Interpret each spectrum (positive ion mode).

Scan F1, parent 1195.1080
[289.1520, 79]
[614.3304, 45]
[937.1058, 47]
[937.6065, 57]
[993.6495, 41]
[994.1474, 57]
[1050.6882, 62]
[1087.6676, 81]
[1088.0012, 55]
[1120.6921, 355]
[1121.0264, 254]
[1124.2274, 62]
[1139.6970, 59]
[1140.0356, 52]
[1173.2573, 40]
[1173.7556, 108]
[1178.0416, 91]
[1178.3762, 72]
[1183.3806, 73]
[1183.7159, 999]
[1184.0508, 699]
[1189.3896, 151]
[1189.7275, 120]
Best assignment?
No confident match or formula. Retention 7.0 min.

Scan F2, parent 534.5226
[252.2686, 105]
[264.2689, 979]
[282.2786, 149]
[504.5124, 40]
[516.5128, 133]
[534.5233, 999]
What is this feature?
Composition C35H68NO2+; not identified further. Class: Sphingolipids. Retention 7.1 min.
Annotated peaks: 252.2686 C17H34N+ | 264.2689 C18H34N+ | 282.2786 C18H36NO+ | 504.5124 C34H66NO+ | 516.5128 C35H66NO+ | 534.5233 precursor

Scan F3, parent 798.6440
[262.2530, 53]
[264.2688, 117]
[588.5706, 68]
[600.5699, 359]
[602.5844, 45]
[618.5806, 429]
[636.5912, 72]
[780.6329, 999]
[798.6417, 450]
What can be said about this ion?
Likely formula C46H87NO9 ([M+H]+, ion C46H88NO9+). Retention 7.2 min.
Annotated peaks: 262.2530 C18H32N+ | 264.2688 C18H34N+ | 588.5706 C39H74NO2+ | 600.5699 C40H74NO2+ | 602.5844 C40H76NO2+ | 618.5806 C40H76NO3+ | 636.5912 C40H78NO4+ | 780.6329 C46H86NO8+ | 798.6417 precursor

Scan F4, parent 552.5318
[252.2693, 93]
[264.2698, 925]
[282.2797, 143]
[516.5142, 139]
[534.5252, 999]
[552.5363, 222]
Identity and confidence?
[M+H]+ of Cer 18:1;O2/17:0, C35H69NO3 (rule-based lipid annotation). Retention 7.0 min.
Annotated peaks: 252.2693 C17H34N+ | 264.2698 C18H34N+ | 282.2797 C18H36NO+ | 516.5142 C35H66NO+ | 534.5252 C35H68NO2+ | 552.5363 precursor

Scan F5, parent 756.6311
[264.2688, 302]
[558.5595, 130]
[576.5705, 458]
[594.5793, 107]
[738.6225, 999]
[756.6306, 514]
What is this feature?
HexCer 18:1;O2/20:0, C44H85NO8, [M+H]+; hexosylceramide by its class-specific fragments. Retention 7.2 min.
Annotated peaks: 264.2688 C18H34N+ | 558.5595 C38H72NO+ | 576.5705 C38H74NO2+ | 594.5793 C38H76NO3+ | 738.6225 C44H84NO7+ | 756.6306 precursor

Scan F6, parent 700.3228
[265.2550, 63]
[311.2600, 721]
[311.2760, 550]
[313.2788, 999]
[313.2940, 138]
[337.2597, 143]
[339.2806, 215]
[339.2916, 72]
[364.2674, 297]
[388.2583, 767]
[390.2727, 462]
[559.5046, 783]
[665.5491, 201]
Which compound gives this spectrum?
No annotation. Retention 7.1 min.

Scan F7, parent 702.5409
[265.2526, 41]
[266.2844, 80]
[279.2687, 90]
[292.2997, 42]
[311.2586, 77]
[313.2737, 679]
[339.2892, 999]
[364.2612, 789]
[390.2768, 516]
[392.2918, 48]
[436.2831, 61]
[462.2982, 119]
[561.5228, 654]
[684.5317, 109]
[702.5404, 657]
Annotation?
Likely formula C39H76NO7P ([M+H]+, ion C39H77NO7P+). Retention 7.1 min.
Annotated peaks: 265.2526 C18H33O+ | 266.2844 C18H36N+ | 279.2687 C19H35O+ | 292.2997 C20H38N+ | 311.2586 C19H35O3+ | 313.2737 C19H37O3+ | 339.2892 C21H39O3+ | 364.2612 C18H39NO4P+ | 390.2768 C20H41NO4P+ | 392.2918 C20H43NO4P+ | 436.2831 C21H43NO6P+ | 462.2982 C23H45NO6P+ | 561.5228 C37H69O3+ | 684.5317 C39H75NO6P+ | 702.5404 precursor

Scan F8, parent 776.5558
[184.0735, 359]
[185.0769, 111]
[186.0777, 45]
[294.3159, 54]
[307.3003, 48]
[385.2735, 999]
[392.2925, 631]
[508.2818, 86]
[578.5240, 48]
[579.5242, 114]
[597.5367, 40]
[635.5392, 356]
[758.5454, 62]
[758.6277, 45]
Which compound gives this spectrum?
Composition C45H79NO7P+; not identified further. Retention 7.1 min.
Annotated peaks: 184.0735 C5H15NO4P+ | 294.3159 C20H40N+ | 307.3003 C21H39O+ | 508.2818 C27H43NO6P+ | 578.5240 C33H73NO4P+ | 758.5454 C45H77NO6P+

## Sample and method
Organism: Mus musculus
Sample metadata: health: diabetic; enos background: +/+; genotype: db/db; material: sciatic nerve
Dataset: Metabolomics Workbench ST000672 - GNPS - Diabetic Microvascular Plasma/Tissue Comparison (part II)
Keywords: Metabolomics Workbench, ST000672, MS analysis
